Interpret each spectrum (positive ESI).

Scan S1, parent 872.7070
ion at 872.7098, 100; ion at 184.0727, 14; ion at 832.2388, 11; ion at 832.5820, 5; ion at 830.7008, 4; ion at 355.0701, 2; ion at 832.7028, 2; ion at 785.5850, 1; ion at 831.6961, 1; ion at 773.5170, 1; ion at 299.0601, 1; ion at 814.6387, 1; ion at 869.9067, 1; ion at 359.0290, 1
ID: Level 3: PC 42:1 | C50H98NO8P | [M+H]+. It comes off at 9.1 min.
Assigned peaks: m/z 184.0727 C5H15NO4P+; m/z 830.7008 C48H97NO7P+ (loss of C2H2O); m/z 872.7098 C50H99NO8P+ (precursor)

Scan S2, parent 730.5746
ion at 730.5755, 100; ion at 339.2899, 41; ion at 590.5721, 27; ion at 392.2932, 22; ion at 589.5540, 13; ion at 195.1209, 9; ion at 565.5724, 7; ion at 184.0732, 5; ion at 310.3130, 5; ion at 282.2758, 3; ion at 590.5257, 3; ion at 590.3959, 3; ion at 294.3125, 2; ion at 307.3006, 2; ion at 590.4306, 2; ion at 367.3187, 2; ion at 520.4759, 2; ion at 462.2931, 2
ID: Composition C41H81NO7P+; not identified further. Confidence 0.97. It comes off at 7.8 min.
Assigned peaks: m/z 184.0732 C5H15NO4P+; m/z 294.3125 C20H40N+; m/z 307.3006 C21H39O+; m/z 339.2899 C21H39O3+; m/z 367.3187 C23H43O3+; m/z 589.5540 C39H73O3+; m/z 590.5257 C34H73NO4P+; m/z 730.5755 C41H81NO7P+ (precursor)

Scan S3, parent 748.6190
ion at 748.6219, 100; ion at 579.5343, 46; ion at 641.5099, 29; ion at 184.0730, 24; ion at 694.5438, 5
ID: [M+H]+ of PC O-34:0, C42H86NO7P (rule-based lipid annotation). It comes off at 7.7 min.
Assigned peaks: m/z 184.0730 C5H15NO4P+; m/z 579.5343 C37H71O4+; m/z 748.6219 C42H87NO7P+ (precursor)

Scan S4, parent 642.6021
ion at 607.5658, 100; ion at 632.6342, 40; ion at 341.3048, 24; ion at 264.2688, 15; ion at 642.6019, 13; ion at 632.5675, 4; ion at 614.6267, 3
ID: Head-group and chain ions give diacylglycerol: DG 18:0_18:0, C39H76O5, [M+NH4]+. It comes off at 9.0 min.
Assigned peaks: m/z 264.2688 C18H34N+; m/z 341.3048 C21H41O3+; m/z 607.5658 C39H75O4+ (loss of H2O + NH3); m/z 642.6019 C39H80NO5+ (precursor)

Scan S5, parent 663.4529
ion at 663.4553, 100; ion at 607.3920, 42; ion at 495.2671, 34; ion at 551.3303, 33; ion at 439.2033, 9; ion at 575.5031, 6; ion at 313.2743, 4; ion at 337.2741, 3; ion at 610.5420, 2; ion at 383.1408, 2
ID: [M+H]+ of Tris(2,4-di-tert-butylphenyl)phosphate (C42H63O4P); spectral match. CC(C)(C)c1ccc(OP(=O)(Oc2ccc(C(C)(C)C)cc2C(C)(C)C)Oc2ccc(C(C)(C)C)cc2C(C)(C)C)c(C(C)(C)C)c1 Isomers are not excluded. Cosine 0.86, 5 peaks. It comes off at 7.6 min.
Assigned peaks: m/z 383.1408 C22H24O4P+; m/z 439.2033 C26H32O4P+; m/z 495.2671 C30H40O4P+; m/z 551.3303 C34H48O4P+; m/z 607.3920 C38H56O4P+ (loss of C4H8); m/z 663.4553 C42H64O4P+ (precursor)

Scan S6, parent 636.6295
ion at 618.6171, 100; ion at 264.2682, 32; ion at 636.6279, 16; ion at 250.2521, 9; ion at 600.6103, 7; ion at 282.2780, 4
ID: [M+H]+ of Cer 18:1;O2/23:0, C41H81NO3 (rule-based lipid annotation). It comes off at 8.8 min.
Assigned peaks: m/z 250.2521 C17H32N+; m/z 264.2682 C18H34N+; m/z 282.2780 C18H36NO+; m/z 600.6103 C41H78NO+ (loss of 2 H2O); m/z 618.6171 C41H80NO2+ (loss of H2O); m/z 636.6279 C41H82NO3+ (precursor)

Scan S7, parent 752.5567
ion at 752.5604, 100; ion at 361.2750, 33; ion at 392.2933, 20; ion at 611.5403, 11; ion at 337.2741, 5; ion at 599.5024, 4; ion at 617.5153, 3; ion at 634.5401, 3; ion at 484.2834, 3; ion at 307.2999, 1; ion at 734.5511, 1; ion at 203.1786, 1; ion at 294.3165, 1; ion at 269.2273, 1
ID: Lipid PE O-38:5 (C43H78NO7P, [M+H]+); chains and positions are not fixed. Confidence 0.98. It comes off at 7.3 min.
Assigned peaks: m/z 307.2999 C21H39O+; m/z 337.2741 C21H37O3+; m/z 361.2750 C23H37O3+; m/z 484.2834 C25H43NO6P+; m/z 599.5024 C39H67O4+; m/z 611.5403 C41H71O3+; m/z 752.5604 C43H79NO7P+ (precursor)

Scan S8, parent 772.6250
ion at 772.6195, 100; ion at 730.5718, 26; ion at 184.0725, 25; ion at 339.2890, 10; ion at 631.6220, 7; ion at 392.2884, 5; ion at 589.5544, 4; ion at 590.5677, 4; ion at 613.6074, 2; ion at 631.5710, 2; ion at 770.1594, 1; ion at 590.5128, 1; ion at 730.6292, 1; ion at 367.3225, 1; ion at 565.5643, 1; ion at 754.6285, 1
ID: Lipid: PC O-36:2 (C44H86NO7P, [M+H]+). Only the total of carbons and double bonds is known. It comes off at 7.8 min.
Assigned peaks: m/z 184.0725 C5H15NO4P+; m/z 339.2890 C21H39O3+; m/z 392.2884 C20H43NO4P+; m/z 589.5544 C39H73O3+; m/z 590.5128 C37H68NO4+; m/z 730.5718 C41H81NO7P+ (loss of C3H6); m/z 772.6195 C44H87NO7P+ (precursor)

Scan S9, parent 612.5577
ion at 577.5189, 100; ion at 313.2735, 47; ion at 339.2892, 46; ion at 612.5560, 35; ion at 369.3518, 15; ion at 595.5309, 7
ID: DG 16:0_18:1, C37H70O5, [M+NH4]+; diacylglycerol by its class-specific fragments. Double-bond positions are not determined. It comes off at 8.1 min.
Assigned peaks: m/z 313.2735 C19H37O3+; m/z 339.2892 C21H39O3+; m/z 577.5189 C37H69O4+ (loss of H2O + NH3); m/z 595.5309 C37H71O5+ (loss of NH3); m/z 612.5560 C37H74NO5+ (precursor)

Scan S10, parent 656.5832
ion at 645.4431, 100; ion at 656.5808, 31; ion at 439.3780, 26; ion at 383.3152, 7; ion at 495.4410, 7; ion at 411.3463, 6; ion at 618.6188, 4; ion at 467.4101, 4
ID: triacylglycerol; TG 36:0; C39H74O6; [M+NH4]+. It comes off at 8.8 min.
Assigned peaks: m/z 383.3152 C23H43O4+; m/z 411.3463 C25H47O4+; m/z 439.3780 C27H51O4+; m/z 495.4410 C31H59O4+; m/z 656.5808 C39H78NO6+ (precursor)

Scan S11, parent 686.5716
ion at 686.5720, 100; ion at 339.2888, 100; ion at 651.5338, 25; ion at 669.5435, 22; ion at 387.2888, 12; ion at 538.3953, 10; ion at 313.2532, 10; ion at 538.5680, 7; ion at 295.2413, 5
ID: Fragments are those of a diacylglycerol. Mass fits DG 18:1_22:5, C43H72O5, as [M+NH4]+. It comes off at 7.9 min.
Assigned peaks: m/z 295.2413 C22H31+; m/z 313.2532 C22H33O+; m/z 339.2888 C21H39O3+; m/z 387.2888 C25H39O3+; m/z 651.5338 C43H71O4+ (loss of H2O + NH3); m/z 669.5435 C43H73O5+ (loss of NH3); m/z 686.5720 C43H76NO5+ (precursor)

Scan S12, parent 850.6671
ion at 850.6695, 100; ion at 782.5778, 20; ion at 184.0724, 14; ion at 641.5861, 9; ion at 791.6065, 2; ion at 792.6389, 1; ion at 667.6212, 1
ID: Lipid: PC O-42:5 (C50H92NO7P, [M+H]+). Only the total of carbons and double bonds is known. It comes off at 8.0 min.
Assigned peaks: m/z 184.0724 C5H15NO4P+; m/z 641.5861 C43H77O3+; m/z 850.6695 C50H93NO7P+ (precursor)

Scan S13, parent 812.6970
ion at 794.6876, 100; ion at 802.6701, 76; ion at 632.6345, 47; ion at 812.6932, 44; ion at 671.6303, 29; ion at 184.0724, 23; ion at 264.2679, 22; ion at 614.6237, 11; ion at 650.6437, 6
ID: Ion C48H94NO8+, likely [M+H]+ of C48H93NO8; structure open. Confidence 0.96. It comes off at 8.5 min.
Assigned peaks: m/z 264.2679 C18H34N+; m/z 614.6237 C42H80NO+; m/z 632.6345 C42H82NO2+; m/z 650.6437 C42H84NO3+; m/z 671.6303 C45H83O3+; m/z 794.6876 C48H92NO7+ (loss of H2O); m/z 812.6932 C48H94NO8+ (precursor)

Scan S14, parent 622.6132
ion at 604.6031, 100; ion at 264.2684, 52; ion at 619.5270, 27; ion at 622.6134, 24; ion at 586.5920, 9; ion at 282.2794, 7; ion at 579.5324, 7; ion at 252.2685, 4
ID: Level 3: Cer 18:1;O2/22:0 | C40H79NO3 | [M+H]+. It comes off at 8.5 min.
Assigned peaks: m/z 264.2684 C18H34N+; m/z 282.2794 C18H36NO+; m/z 586.5920 C40H76NO+ (loss of 2 H2O); m/z 604.6031 C40H78NO2+ (loss of H2O); m/z 622.6134 C40H80NO3+ (precursor)

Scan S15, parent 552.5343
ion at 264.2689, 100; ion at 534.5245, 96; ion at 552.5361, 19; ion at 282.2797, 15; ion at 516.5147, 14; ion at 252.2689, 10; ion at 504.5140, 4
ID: Fragments are those of a ceramide. Mass fits Cer 18:1;O2/17:0, C35H69NO3, as [M+H]+. Double-bond positions are not determined. It comes off at 7.1 min.
Assigned peaks: m/z 252.2689 C17H34N+; m/z 264.2689 C18H34N+; m/z 282.2797 C18H36NO+; m/z 504.5140 C34H66NO+ (loss of CH4O2); m/z 516.5147 C35H66NO+ (loss of 2 H2O); m/z 534.5245 C35H68NO2+ (loss of H2O); m/z 552.5361 C35H70NO3+ (precursor)

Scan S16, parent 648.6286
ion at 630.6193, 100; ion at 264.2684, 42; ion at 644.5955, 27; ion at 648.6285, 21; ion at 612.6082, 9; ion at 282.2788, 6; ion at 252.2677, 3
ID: Fragments are those of a ceramide. Mass fits Cer 18:1;O2/24:1, C42H81NO3, as [M+H]+. It comes off at 8.5 min.
Assigned peaks: m/z 264.2684 C18H34N+; m/z 282.2788 C18H36NO+; m/z 612.6082 C42H78NO+ (loss of 2 H2O); m/z 630.6193 C42H80NO2+ (loss of H2O); m/z 648.6285 C42H82NO3+ (precursor)

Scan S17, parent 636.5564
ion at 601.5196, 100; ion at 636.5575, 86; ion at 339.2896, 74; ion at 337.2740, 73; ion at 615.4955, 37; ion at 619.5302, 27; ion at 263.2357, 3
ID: Lipid: DG 18:1_18:2 (C39H70O5, [M+NH4]+). Chain lengths come from the fragments; sn-positions and double-bond positions are open. It comes off at 7.7 min.
Assigned peaks: m/z 337.2740 C21H37O3+; m/z 339.2896 C21H39O3+; m/z 601.5196 C39H69O4+ (loss of H2O + NH3); m/z 619.5302 C39H71O5+ (loss of NH3); m/z 636.5575 C39H74NO5+ (precursor)

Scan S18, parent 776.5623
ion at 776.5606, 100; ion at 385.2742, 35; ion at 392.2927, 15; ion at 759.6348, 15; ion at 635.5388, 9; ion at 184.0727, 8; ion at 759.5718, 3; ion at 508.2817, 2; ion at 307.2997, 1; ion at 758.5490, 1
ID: Composition C45H79NO7P+; not identified further. Class: Glycerophospholipids. Confidence 1.00. It comes off at 7.2 min.
Assigned peaks: m/z 184.0727 C5H15NO4P+; m/z 508.2817 C27H43NO6P+; m/z 635.5388 C43H71O3+; m/z 776.5606 C45H79NO7P+ (precursor)

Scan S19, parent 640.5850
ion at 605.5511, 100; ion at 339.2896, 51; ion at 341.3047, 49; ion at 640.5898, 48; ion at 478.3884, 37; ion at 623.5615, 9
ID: Lipid: DG 18:0_18:1 (C39H74O5, [M+NH4]+). Double-bond positions are not determined. It comes off at 8.5 min.
Assigned peaks: m/z 339.2896 C21H39O3+; m/z 341.3047 C21H41O3+; m/z 605.5511 C39H73O4+ (loss of H2O + NH3); m/z 623.5615 C39H75O5+ (loss of NH3); m/z 640.5898 C39H78NO5+ (precursor)

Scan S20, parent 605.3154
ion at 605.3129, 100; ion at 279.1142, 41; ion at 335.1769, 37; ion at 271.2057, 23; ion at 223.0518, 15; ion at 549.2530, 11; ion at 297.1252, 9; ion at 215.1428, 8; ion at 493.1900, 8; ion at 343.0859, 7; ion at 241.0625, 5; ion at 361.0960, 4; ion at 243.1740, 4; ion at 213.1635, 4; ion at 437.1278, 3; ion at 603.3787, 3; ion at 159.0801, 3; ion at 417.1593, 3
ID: [M+H]+ of C33H50O6P2. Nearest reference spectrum Bis (2,4-di-tert-butylphenyl) pentaerythritol diphosphite, CC(C)(C)c1ccc(OP2OCC3(CO2)COP(Oc2ccc(C(C)(C)C)cc2C(C)(C)C)OC3)c(C(C)(C)C)c1; the fit is partial, so an isomer is as likely. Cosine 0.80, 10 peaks. It comes off at 7.3 min.
Assigned peaks: m/z 159.0801 C11H11O+; m/z 213.1635 C16H21+; m/z 215.1428 C15H19O+; m/z 243.1740 C17H23O+; m/z 271.2057 C19H27O+; m/z 605.3129 C33H51O6P2+ (precursor)

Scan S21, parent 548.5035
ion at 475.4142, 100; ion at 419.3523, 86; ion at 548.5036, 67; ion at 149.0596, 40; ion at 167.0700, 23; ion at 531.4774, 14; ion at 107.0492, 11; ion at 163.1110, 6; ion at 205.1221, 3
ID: Composition C35H66NO3+; not identified further. Confidence 1.00. It comes off at 8.2 min.
Assigned peaks: m/z 107.0492 C7H7O+; m/z 149.0596 C9H9O2+; m/z 163.1110 C11H15O+; m/z 167.0700 C9H11O3+; m/z 419.3523 C27H47O3+; m/z 475.4142 C31H55O3+ (loss of C4H11N); m/z 531.4774 C35H63O3+ (loss of NH3); m/z 548.5036 C35H66NO3+ (precursor)

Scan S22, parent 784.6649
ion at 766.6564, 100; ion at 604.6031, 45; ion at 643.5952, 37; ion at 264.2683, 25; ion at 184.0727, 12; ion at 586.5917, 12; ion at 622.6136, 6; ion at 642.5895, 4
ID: Ion C46H90NO8+, likely [M+H]+ of C46H89NO8; structure open. Confidence 0.99. It comes off at 8.0 min.
Assigned peaks: m/z 264.2683 C18H34N+; m/z 586.5917 C40H76NO+; m/z 604.6031 C40H78NO2+; m/z 622.6136 C40H80NO3+; m/z 766.6564 C46H88NO7+ (loss of H2O)

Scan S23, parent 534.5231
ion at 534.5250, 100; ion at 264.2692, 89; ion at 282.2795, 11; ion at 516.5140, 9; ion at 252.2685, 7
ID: Composition C35H68NO2+; not identified further. Confidence 1.00. It comes off at 7.2 min.
Assigned peaks: m/z 252.2685 C17H34N+; m/z 264.2692 C18H34N+; m/z 282.2795 C18H36NO+; m/z 516.5140 C35H66NO+ (loss of H2O); m/z 534.5250 C35H68NO2+ (precursor)

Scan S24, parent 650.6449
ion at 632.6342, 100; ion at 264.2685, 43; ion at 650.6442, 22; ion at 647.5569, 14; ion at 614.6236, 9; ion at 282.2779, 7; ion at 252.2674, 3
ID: Level 3: Cer 18:1;O2/24:0 | C42H83NO3 | [M+H]+. Double-bond positions are not determined. It comes off at 8.9 min.
Assigned peaks: m/z 264.2685 C18H34N+; m/z 282.2779 C18H36NO+; m/z 614.6236 C42H80NO+ (loss of 2 H2O); m/z 632.6342 C42H82NO2+ (loss of H2O); m/z 650.6442 C42H84NO3+ (precursor)

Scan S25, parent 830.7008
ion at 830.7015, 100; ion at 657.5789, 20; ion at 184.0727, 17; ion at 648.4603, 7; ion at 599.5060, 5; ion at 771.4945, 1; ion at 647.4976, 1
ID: ether phosphatidylcholine; PC O-40:1; C48H96NO7P; [M+H]+. It comes off at 9.1 min.
Assigned peaks: m/z 184.0727 C5H15NO4P+; m/z 830.7015 C48H97NO7P+ (precursor)

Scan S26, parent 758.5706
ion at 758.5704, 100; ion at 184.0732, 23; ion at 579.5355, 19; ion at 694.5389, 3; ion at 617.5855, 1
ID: [M+H]+ of PC 34:2, C42H80NO8P (rule-based lipid annotation). It comes off at 8.4 min.
Assigned peaks: m/z 184.0732 C5H15NO4P+; m/z 579.5355 C37H71O4+; m/z 694.5389 C37H77NO8P+ (loss of C5H4); m/z 758.5704 C42H81NO8P+ (precursor)

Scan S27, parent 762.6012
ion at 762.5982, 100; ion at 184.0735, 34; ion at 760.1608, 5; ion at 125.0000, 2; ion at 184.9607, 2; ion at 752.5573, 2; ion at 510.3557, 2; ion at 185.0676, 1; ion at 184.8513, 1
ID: [M+H]+ of PC 34:0, C42H84NO8P (rule-based lipid annotation). Sum composition; the individual chains are not resolved. It comes off at 7.3 min.
Assigned peaks: m/z 125.0000 C2H6O4P+; m/z 184.0735 C5H15NO4P+; m/z 510.3557 C25H53NO7P+; m/z 762.5982 C42H85NO8P+ (precursor)

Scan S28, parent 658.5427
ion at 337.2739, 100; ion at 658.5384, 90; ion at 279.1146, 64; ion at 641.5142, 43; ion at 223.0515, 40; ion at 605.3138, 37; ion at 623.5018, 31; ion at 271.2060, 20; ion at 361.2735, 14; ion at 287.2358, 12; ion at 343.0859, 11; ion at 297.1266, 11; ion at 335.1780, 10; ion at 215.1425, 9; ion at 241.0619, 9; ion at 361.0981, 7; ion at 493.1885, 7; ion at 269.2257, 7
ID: Lipid: DG 18:2_20:4 (C41H68O5, [M+NH4]+). Double-bond positions are not determined. It comes off at 7.3 min.
Assigned peaks: m/z 215.1425 C15H19O+; m/z 269.2257 C20H29+; m/z 271.2060 C19H27O+; m/z 287.2358 C20H31O+; m/z 337.2739 C21H37O3+; m/z 361.2735 C23H37O3+; m/z 623.5018 C41H67O4+ (loss of H2O + NH3); m/z 641.5142 C41H69O5+ (loss of NH3); m/z 658.5384 C41H72NO5+ (precursor)

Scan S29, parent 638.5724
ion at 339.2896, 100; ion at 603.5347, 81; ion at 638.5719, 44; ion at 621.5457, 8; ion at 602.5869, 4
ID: DG 18:1_18:1, C39H72O5, [M+NH4]+; diacylglycerol by its class-specific fragments. Double-bond positions are not determined. It comes off at 8.1 min.
Assigned peaks: m/z 339.2896 C21H39O3+; m/z 603.5347 C39H71O4+ (loss of H2O + NH3); m/z 621.5457 C39H73O5+ (loss of NH3); m/z 638.5719 C39H76NO5+ (precursor)

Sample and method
Source: Mus musculus
Run details: treatment: maternal Mediterranean diet plus BPA; time: 10 months; material: plasma
Project: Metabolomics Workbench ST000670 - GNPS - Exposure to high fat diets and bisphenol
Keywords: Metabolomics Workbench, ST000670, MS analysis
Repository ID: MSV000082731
